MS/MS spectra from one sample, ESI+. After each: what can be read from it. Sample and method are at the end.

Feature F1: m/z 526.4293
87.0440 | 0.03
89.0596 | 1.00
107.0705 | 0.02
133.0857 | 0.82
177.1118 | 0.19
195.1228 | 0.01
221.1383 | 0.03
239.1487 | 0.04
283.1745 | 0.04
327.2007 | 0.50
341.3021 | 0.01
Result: C27H60NO8+; most likely C27H56O8 as [M+NH4]+. No structure assigned. RT = 6.0 min.
Structure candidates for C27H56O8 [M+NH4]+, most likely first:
CCCCCCCCCCCCCOCCOCCOCCOCCOCCOCCOCCO 0.19
CCCCCCCCCCCC(C)OCCOCCOCCOCCOCCOCCOCCO (in silico) 0.10
other 0.71
Assigned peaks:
239.1487 = C10H23O6+
327.2007 = C14H31O8+ (C13H29N lost)

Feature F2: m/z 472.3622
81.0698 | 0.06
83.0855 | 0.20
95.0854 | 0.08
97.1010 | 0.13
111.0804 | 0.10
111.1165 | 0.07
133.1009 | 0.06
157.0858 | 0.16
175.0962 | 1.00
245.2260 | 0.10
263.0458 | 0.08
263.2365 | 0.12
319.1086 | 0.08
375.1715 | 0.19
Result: C26H50NO6+; most likely C26H46O6 as [M+NH4]+. No structure assigned. RT = 6.1 min.
Assigned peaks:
81.0698 = C6H9+
83.0855 = C6H11+
95.0854 = C7H11+
97.1010 = C7H13+
111.0804 = C7H11O+
111.1165 = C8H15+
133.1009 = C10H13+
157.0858 = C8H13O3+
175.0962 = C8H15O4+
245.2260 = C18H29+
263.2365 = C18H31O+

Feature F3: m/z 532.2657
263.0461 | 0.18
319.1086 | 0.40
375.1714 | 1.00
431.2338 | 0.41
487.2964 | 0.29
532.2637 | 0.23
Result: No annotation. RT = 6.1 min

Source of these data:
Species: Homo sapiens
Mass spectrometer: Q Exactive
Study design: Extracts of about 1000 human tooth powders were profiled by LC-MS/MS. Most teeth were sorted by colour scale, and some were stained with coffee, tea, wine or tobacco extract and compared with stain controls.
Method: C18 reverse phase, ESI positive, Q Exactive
Material: tooth powder
Extract: methanol-water (1:1)
Clinical group: no disease reported
Study: phase2 1000 teeth
Keywords: Teeth, Stains
MassIVE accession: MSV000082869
